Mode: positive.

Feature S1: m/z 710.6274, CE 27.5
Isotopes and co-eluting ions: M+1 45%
strong (>30%): 95.0858 [C7H11+] 183.1750 [C12H23O+] 411.3481 [C25H47O4+] 439.3792 [C27H51O4+] 493.4267 [C31H57O4+] 521.4577 [C33H61O4+ loss of C10H23NO2]
medium (5-30%): 57.0704 [C4H9+] 67.0545 [C5H7+] 69.0702 [C5H9+] 71.0858 [C5H11+] 81.0702 [C6H9+] 83.0857 [C6H11+] 85.1015 [C6H13+] 97.1015 [C7H13+] 109.1015 [C8H13+] 155.1435 [C10H19O+] 265.2528 [C18H33O+] 465.3965 [C29H53O4+]
Interpretation: [M+NH4]+ of TG 40:1, C43H80O6 (rule-based lipid annotation). It comes off at 17.7 min.

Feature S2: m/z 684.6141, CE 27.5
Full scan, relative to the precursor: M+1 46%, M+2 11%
strong (>30%): 57.0705 [C4H9+] 71.0857 [C5H11+] 91.9504 95.0857 [C7H11+] 109.1017 [C8H13+] 183.1754 [C12H23O+] 411.3491 [C25H47O4+] 439.3783 [C27H51O4+] 467.4100 [C29H55O4+]
medium (5-30%): 67.0542 [C5H7+] 147.8409 162.0601 657.9030
Interpretation: Level 3: TG 38:0 | C41H78O6 | [M+NH4]+. It comes off at 18.0 min.

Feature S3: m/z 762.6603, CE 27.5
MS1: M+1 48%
strong (>30%): 57.0704 [C4H9+] 81.0701 [C6H9+] 91.9502 95.0858 [C7H11+] 109.1017 [C8H13+] 123.1176 [C9H15+] 127.1124 [C8H15O+] 183.1744 [C12H23O+] 184.0747 [C9H12O4+•] 439.3806 [C27H51O4+] 463.3794 [C29H51O4+] 465.3942 [C29H53O4+]
medium (5-30%): 211.8262 230.9943 263.2356 545.4542 [C35H61O4+] 587.7596 701.5837
Interpretation: Precursor ion composition C47H88NO6+; no structure assigned. It comes off at 18.0 min.

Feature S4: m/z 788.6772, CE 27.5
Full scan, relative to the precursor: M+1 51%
strong (>30%): 81.0702 [C6H9+] 95.0857 [C7H11+] 184.0739 491.4112 [C31H55O4+] 599.5061 [C39H67O4+ loss of C10H23NO2]
medium (5-30%): 57.0704 [C4H9+] 67.0547 [C5H7+] 71.0858 [C5H11+] 83.0855 [C6H11+] 91.9481 91.9535 109.1015 [C8H13+] 121.1017 [C9H13+] 123.1176 [C9H15+] 133.1017 [C10H13+] 135.1172 [C10H15+] 155.1440 [C10H19O+] 263.2380 [C18H31O+]
Interpretation: Level 3: TG 46:4 | C49H86O6 | [M+NH4]+. It comes off at 18.1 min.

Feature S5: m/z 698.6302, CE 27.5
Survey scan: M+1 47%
strong (>30%): 57.0706 [C4H9+] 91.9508 95.0861 [C7H11+] 183.1756 [C12H23O+] 439.3799 [C27H51O4+] 453.3928 [C28H53O4+] 481.4262 [C30H57O4+]
medium (5-30%): 67.0546 [C5H7+] 71.0860 [C5H11+] 81.0702 [C6H9+] 85.1015 [C6H13+] 109.1021 [C8H13+] 123.1176 [C9H15+] 225.2218 [C15H29O+] 414.0382 420.0821 467.4132 [C29H55O4+] 594.9004
Interpretation: Lipid: TG 39:0 (C42H80O6, [M+NH4]+). It comes off at 18.2 min.

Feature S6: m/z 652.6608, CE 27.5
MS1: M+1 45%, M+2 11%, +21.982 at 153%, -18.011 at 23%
strong (>30%): 284.2953 [C18H38NO+] 634.6523 [C42H84NO2+ loss of H2O]
medium (5-30%): 60.0446 [C2H6NO+] 81.0702 [C6H9+] 91.9492 91.9546 95.0857 [C7H11+] 161.1004 266.2845 [C18H36N+] 302.3069 [C18H40NO2+] 314.1181 368.3895 [C24H50NO+] 398.2013 512.0362 541.8492
weak (<5%): 59.0371 394.3784
Interpretation: Ion C42H86NO3+, likely [M+H]+ of C42H85NO3; structure open. It comes off at 18.3 min.

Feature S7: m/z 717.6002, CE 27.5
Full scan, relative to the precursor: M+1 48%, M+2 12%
strong (>30%): 467.4108 489.3927 [C29H54NaO4+] 717.6027 [C43H82NaO6+ (precursor)]
medium (5-30%): 57.0704 [C4H9+] 71.0858 [C5H11+] 85.1016 [C6H13+] 95.0859 [C7H11+] 109.1015 [C8H13+] 183.1750 [C12H23O+] 211.2060 [C14H27O+] 495.4427 517.4243 [C31H58NaO4+]
weak (<5%): 81.0703 [C6H9+] 83.0859 [C6H11+] 97.1016 [C7H13+] 111.1176 [C8H15+] 123.1174 [C9H15+] 439.3805
Interpretation: Ion C43H82NaO6+, likely [M+Na]+ of C43H82O6; structure open. It comes off at 18.6 min.

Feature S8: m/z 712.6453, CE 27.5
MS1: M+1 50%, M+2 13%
strong (>30%): 467.4109 [C29H55O4+] 495.4421 [C31H59O4+]
medium (5-30%): 51.9341 57.0704 [C4H9+] 71.0858 [C5H11+] 81.0701 [C6H9+] 83.0858 [C6H11+] 85.1014 [C6H13+] 95.0858 [C7H11+] 97.1015 [C7H13+] 109.1016 [C8H13+] 111.1171 [C8H15+] 123.1172 [C9H15+] 183.1749 [C12H23O+] 211.2061 [C14H27O+] 439.3792 [C27H51O4+]
weak (<5%): 67.0545 [C5H7+] 69.0702 [C5H9+]
Interpretation: Lipid: TG 40:0 (C43H82O6, [M+NH4]+). It comes off at 18.6 min.

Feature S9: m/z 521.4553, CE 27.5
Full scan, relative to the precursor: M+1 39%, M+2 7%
strong (>30%): 57.0704 [C4H9+] 67.0547 [C5H7+] 69.0703 [C5H9+] 71.0859 [C5H11+] 81.0702 [C6H9+] 83.0858 [C6H11+] 85.1015 [C6H13+] 95.0859 [C7H11+] 97.1015 [C7H13+] 109.1017 [C8H13+] 183.1752 [C12H23O+] 521.4565 [C33H61O4+ (precursor)]
medium (5-30%): 55.0547 [C4H7+] 91.9507 93.0703 [C7H9+] 121.1018 [C9H13+] 123.1171 [C9H15+] 135.1171 [C10H15+]
Interpretation: Ion C33H61O4+, likely [M+H-H2O]+ of C33H62O5; structure open. It comes off at 18.6 min.

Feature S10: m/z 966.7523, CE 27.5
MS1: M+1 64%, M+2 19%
strong (>30%): 67.0546 [C5H7+] 79.0547 [C6H7+] 81.0701 [C6H9+] 91.0545 [C7H7+] 91.9533 93.0702 [C7H9+] 95.0859 [C7H11+] 105.0706 [C8H9+] 107.0862 [C8H11+] 109.1019 [C8H13+] 117.0706 [C9H9+] 119.0858 [C9H11+] 121.1017 [C9H13+] 131.0860 [C10H11+] 133.1021 [C10H13+] 135.1175 [C10H15+] 159.1179 [C12H15+] 337.2756 [C21H37O3+]
Interpretation: Ion C63H100NO6+, likely [M+NH4]+ of C63H96O6; structure open. Likely class: Glycerolipids. It comes off at 18.6 min.

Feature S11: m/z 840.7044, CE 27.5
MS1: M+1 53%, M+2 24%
strong (>30%): 67.0546 [C5H7+] 81.0702 [C6H9+] 91.9499 95.0857 [C7H11+] 109.1017 [C8H13+] 203.1804 [C15H23+] 257.2111 [C15H29O3+] 337.2765 [C21H37O3+] 519.4442 [C33H59O4+]
medium (5-30%): 83.0859 [C6H11+] 85.1012 [C6H13+] 91.0542 [C7H7+] 93.0703 [C7H9+] 119.0858 [C9H11+] 121.1016 [C9H13+] 123.1171 [C9H15+] 133.1015 [C10H13+] 543.4456 [C35H59O4+]
Interpretation: Composition C53H94NO6+; not identified further. It comes off at 18.7 min.

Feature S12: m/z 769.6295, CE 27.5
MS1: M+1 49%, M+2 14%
strong (>30%): 769.6342 [C47H86NaO6+ (precursor)]
medium (5-30%): 57.0704 [C4H9+] 81.0702 [C6H9+] 91.9518 95.0859 [C7H11+] 109.1015 [C8H13+] 467.4114 489.3920 519.4417 541.4232 [C33H58NaO4+] 547.4733 569.4550 [C35H62NaO4+]
weak (<5%): 67.0546 [C5H7+] 71.0859 [C5H11+] 85.1018 [C6H13+] 123.1174 [C9H15+] 183.1754 [C12H23O+] 211.2068 [C14H27O+]
Interpretation: Ion C47H86NaO6+, likely [M+Na]+ of C47H86O6; structure open. It comes off at 18.8 min.

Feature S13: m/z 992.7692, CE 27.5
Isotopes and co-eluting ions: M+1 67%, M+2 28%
strong (>30%): 79.0545 [C6H7+] 81.0700 [C6H9+] 91.0546 [C7H7+] 91.9533 93.0701 [C7H9+] 95.0859 [C7H11+] 105.0701 [C8H9+] 107.0860 [C8H11+] 109.1016 [C8H13+] 117.0704 [C9H9+] 119.0861 [C9H11+] 121.1017 [C9H13+] 123.1175 [C9H15+] 131.0858 [C10H11+] 133.1015 [C10H13+] 135.1174 [C10H15+] 147.1172 [C11H15+] 647.5061 [C43H67O4+]
Interpretation: Ion C65H102NO6+, likely [M+NH4]+ of C65H98O6; structure open. It comes off at 18.9 min.

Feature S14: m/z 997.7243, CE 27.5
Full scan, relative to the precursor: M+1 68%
strong (>30%): 669.4888 997.7282 [C65H98NaO6+ (precursor)]
medium (5-30%): 81.0702 [C6H9+] 91.9536 93.0704 [C7H9+] 95.0859 [C7H11+] 119.0859 [C9H11+] 131.0855 [C10H11+] 234.8939 327.2708 [C23H35O+] 351.2299 [C22H32NaO2+] 480.3514 647.5009 693.4855 717.4841 [C47H66NaO4+] 986.4050
Interpretation: Tentative composition C65H98NaO6+. It comes off at 19.0 min.

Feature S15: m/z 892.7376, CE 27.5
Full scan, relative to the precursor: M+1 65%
strong (>30%): 67.0546 [C5H7+] 79.0545 [C6H7+] 81.0701 [C6H9+] 91.0546 [C7H7+] 91.9501 93.0703 [C7H9+] 95.0858 [C7H11+] 107.0859 [C8H11+] 109.1018 [C8H13+] 119.0858 [C9H11+] 121.1018 [C9H13+] 131.0860 [C10H11+] 133.1017 [C10H13+] 135.1173 [C10H15+] 149.1328 [C11H17+] 311.2596 [C19H35O3+] 571.4697 [C37H63O4+] 573.4886 [C37H65O4+]
Interpretation: [M+NH4]+ of TG 54:8, C57H94O6 (rule-based lipid annotation). It comes off at 19.0 min.

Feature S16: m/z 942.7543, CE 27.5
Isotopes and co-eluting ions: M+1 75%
strong (>30%): 67.0546 [C5H7+] 69.0699 [C5H9+] 81.0702 [C6H9+] 91.0546 [C7H7+] 91.9530 93.0701 [C7H9+] 95.0859 [C7H11+] 105.0702 [C8H9+] 107.0858 [C8H11+] 109.1015 [C8H13+] 119.0861 [C9H11+] 121.1016 [C9H13+] 131.0858 [C10H11+] 133.1017 [C10H13+] 135.1171 [C10H15+] 145.1010 [C11H13+] 203.1808 [C15H23+] 311.2597 [C19H35O3+]
Interpretation: Composition C61H100NO6+; not identified further. It comes off at 19.1 min.

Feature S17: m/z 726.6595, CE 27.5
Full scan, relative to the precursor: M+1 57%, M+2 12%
strong (>30%): 57.0703 [C4H9+] 71.0859 [C5H11+] 85.1014 [C6H13+] 91.9523 95.0858 [C7H11+] 109.1017 [C8H13+] 183.1751 [C12H23O+] 467.4110 [C29H55O4+] 481.4271 [C30H57O4+] 509.4580 [C32H61O4+]
medium (5-30%): 81.0701 [C6H9+] 83.0857 [C6H11+] 97.1016 [C7H13+] 123.1171 [C9H15+] 211.2061 [C14H27O+] 439.3773 [C27H51O4+] 453.3938 [C28H53O4+] 495.4425 [C31H59O4+]
Interpretation: [M+NH4]+ of TG 41:0, C44H84O6 (rule-based lipid annotation). It comes off at 19.1 min.

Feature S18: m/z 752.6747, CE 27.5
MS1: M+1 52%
strong (>30%): 57.0702 [C4H9+] 71.0856 [C5H11+] 81.0703 [C6H9+] 83.0854 [C6H11+] 91.9486 91.9543 95.0859 [C7H11+] 97.1018 [C7H13+] 109.1015 [C8H13+] 183.1746 [C12H23O+] 439.3825 [C27H51O4+] 453.3944 [C28H53O4+] 467.4103 [C29H55O4+] 507.4420 [C32H59O4+] 535.4700 [C34H63O4+] 654.3121 672.4139 677.8003
Interpretation: Composition C46H90NO6+; not identified further. It comes off at 19.1 min.

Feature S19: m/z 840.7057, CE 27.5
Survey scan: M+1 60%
strong (>30%): 71.0858 [C5H11+] 85.1014 [C6H13+] 91.9497 95.0858 [C7H11+] 109.1014 [C8H13+] 495.4401 [C31H59O4+]
medium (5-30%): 67.0546 [C5H7+] 81.0701 [C6H9+] 83.0857 [C6H11+] 97.1015 [C7H13+] 119.0867 [C9H11+] 123.1173 [C9H15+] 131.0861 [C10H11+] 183.1752 [C12H23O+] 429.0397 567.4349 623.5031 [C41H67O4+] 739.5421
Interpretation: Ion C53H94NO6+, likely [M+NH4]+ of C53H90O6; structure open. It comes off at 19.1 min.

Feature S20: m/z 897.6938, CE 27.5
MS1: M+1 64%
strong (>30%): 81.0701 [C6H9+] 897.6987 [C57H94NaO6+ (precursor)]
medium (5-30%): 67.0545 [C5H7+] 79.0547 [C6H7+] 91.9516 93.0704 [C7H9+] 95.0859 [C7H11+] 107.0856 [C8H11+] 109.1014 [C8H13+] 121.1017 [C9H13+] 123.1175 [C9H15+] 135.1174 [C10H15+] 593.4550 599.4989 [C37H68NaO4+] 600.4984 617.4533 [C39H62NaO4+] 647.4960 669.4863 [C43H66NaO4+]
Interpretation: Tentative composition C57H94NaO6+. It comes off at 19.3 min.

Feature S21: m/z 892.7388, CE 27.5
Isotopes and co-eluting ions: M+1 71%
strong (>30%): 67.0548 [C5H7+] 71.0861 [C5H11+] 79.0547 [C6H7+] 81.0703 [C6H9+] 91.0548 [C7H7+] 91.9478 91.9539 93.0703 [C7H9+] 95.0858 [C7H11+] 97.1018 [C7H13+] 109.1017 [C8H13+] 119.0863 [C9H11+] 121.1022 [C9H13+] 123.1172 [C9H15+] 145.1021 [C11H13+] 203.1813 [C15H23+] 285.2445 [C17H33O3+] 547.4727 [C35H63O4+]
Interpretation: Composition C57H98NO6+; not identified further. It comes off at 19.4 min.

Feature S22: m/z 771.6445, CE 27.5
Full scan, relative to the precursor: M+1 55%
strong (>30%): 771.6494 [C47H88NaO6+ (precursor)]
medium (5-30%): 57.0703 [C4H9+] 71.0859 [C5H11+] 81.0702 [C6H9+] 83.0856 [C6H11+] 95.0858 [C7H11+] 109.1015 [C8H13+] 183.1745 [C12H23O+] 467.4102 489.3915 521.4579 543.4400 [C33H60NaO4+] 549.4893 571.4700 [C35H64NaO4+]
weak (<5%): 67.0546 [C5H7+] 69.0703 [C5H9+] 85.1013 [C6H13+] 123.1174 [C9H15+]
Interpretation: Ion C47H88NaO6+, likely [M+Na]+ of C47H88O6; structure open. It comes off at 19.5 min.

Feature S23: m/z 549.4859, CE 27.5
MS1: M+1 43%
strong (>30%): 57.0703 [C4H9+] 69.0702 [C5H9+] 71.0858 [C5H11+] 81.0701 [C6H9+] 83.0856 [C6H11+] 85.1015 [C6H13+] 95.0858 [C7H11+] 97.1016 [C7H13+] 109.1015 [C8H13+] 111.1172 [C8H15+] 549.4859 [C35H65O4+ (precursor)]
medium (5-30%): 55.0547 [C4H7+] 67.0546 [C5H7+] 121.1012 [C9H13+] 123.1172 [C9H15+] 135.1169 [C10H15+] 211.2062 [C14H27O+] 265.2526 [C18H33O+]
Interpretation: Ion C35H65O4+, likely [M+H-H2O]+ of C35H66O5; structure open. It comes off at 19.5 min.

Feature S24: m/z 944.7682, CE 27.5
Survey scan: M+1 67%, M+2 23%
strong (>30%): 67.0545 [C5H7+] 79.0544 [C6H7+] 81.0701 [C6H9+] 91.0545 [C7H7+] 93.0702 [C7H9+] 95.0858 [C7H11+] 105.0703 [C8H9+] 107.0859 [C8H11+] 109.1018 [C8H13+] 117.0702 [C9H9+] 119.0859 [C9H11+] 121.1016 [C9H13+] 131.0860 [C10H11+] 133.1016 [C10H13+] 135.1173 [C10H15+] 203.1803 [C15H23+] 337.2744 [C21H37O3+] 623.5048 [C41H67O4+]
Interpretation: triacylglycerol; TG 58:10; C61H98O6; [M+NH4]+. It comes off at 19.5 min.

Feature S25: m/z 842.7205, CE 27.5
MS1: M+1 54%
strong (>30%): 67.0544 [C5H7+] 71.0857 [C5H11+] 81.0701 [C6H9+] 83.0858 [C6H11+] 91.9490 95.0858 [C7H11+] 109.1014 [C8H13+] 121.1018 [C9H13+] 135.1170 [C10H15+] 257.2125 [C15H29O3+] 521.4586 [C33H61O4+] 575.5034 [C37H67O4+]
medium (5-30%): 69.0701 [C5H9+] 79.0544 [C6H7+] 119.0854 [C9H11+] 133.1020 [C10H13+] 149.1329 [C11H17+] 203.1802 [C15H23+]
Interpretation: Tentative composition C53H96NO6+. It comes off at 19.5 min.

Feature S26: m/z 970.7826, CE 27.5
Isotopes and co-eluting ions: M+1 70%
strong (>30%): 79.0544 [C6H7+] 81.0701 [C6H9+] 91.0545 [C7H7+] 93.0701 [C7H9+] 95.0857 [C7H11+] 105.0702 [C8H9+] 107.0859 [C8H11+] 109.1014 [C8H13+] 119.0860 [C9H11+] 121.1015 [C9H13+] 131.0857 [C10H11+] 133.1015 [C10H13+] 147.1175 [C11H15+] 203.1806 [C15H23+] 337.2753 [C21H37O3+] 625.5201 [C41H69O4+] 649.5200 [C43H69O4+]
medium (5-30%): 117.0701 [C9H9+]
Interpretation: Level 3: TG 60:11 | C63H100O6 | [M+NH4]+. It comes off at 19.6 min.

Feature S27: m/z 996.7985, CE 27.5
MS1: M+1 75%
strong (>30%): 79.0545 [C6H7+] 81.0701 [C6H9+] 91.0545 [C7H7+] 91.9532 93.0703 [C7H9+] 95.0859 [C7H11+] 105.0700 [C8H9+] 107.0858 [C8H11+] 109.1017 [C8H13+] 117.0701 [C9H9+] 119.0861 [C9H11+] 121.1016 [C9H13+] 131.0859 [C10H11+] 133.1015 [C10H13+] 135.1172 [C10H15+] 145.1014 [C11H13+] 203.1800 [C15H23+] 651.5304
Interpretation: Tentative composition C65H106NO6+. It comes off at 19.8 min.

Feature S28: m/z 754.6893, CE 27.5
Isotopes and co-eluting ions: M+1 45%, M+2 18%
strong (>30%): 57.0703 [C4H9+] 71.0859 [C5H11+] 85.1012 [C6H13+] 91.9500 95.0858 [C7H11+] 109.1015 [C8H13+] 190.2239 203.8702 467.4067 481.4265 [C30H57O4+] 509.4579 [C32H61O4+] 537.4870 [C34H65O4+]
medium (5-30%): 83.0859 [C6H11+] 123.1174 [C9H15+] 207.2014 272.1801 [C18H24O2+•] 369.1374
Interpretation: Composition C46H92NO6+; not identified further. It comes off at 19.8 min.

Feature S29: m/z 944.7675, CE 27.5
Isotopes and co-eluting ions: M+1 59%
strong (>30%): 67.0546 [C5H7+] 71.0858 [C5H11+] 79.0544 [C6H7+] 81.0702 [C6H9+] 91.0546 [C7H7+] 91.9492 93.0703 [C7H9+] 95.0858 [C7H11+] 105.0702 [C8H9+] 107.0856 [C8H11+] 109.1015 [C8H13+] 119.0862 [C9H11+] 121.1019 [C9H13+] 131.0859 [C10H11+] 133.1012 [C10H13+] 203.1801 [C15H23+] 313.2739 [C19H37O3+] 599.5038 [C39H67O4+]
Interpretation: Composition C61H102NO6+; not identified further. Likely class: Glycerolipids. It comes off at 19.9 min.

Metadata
Mass spectrometer: Thermo Q Exactive Orbitrap
Run type: pooled QC
Run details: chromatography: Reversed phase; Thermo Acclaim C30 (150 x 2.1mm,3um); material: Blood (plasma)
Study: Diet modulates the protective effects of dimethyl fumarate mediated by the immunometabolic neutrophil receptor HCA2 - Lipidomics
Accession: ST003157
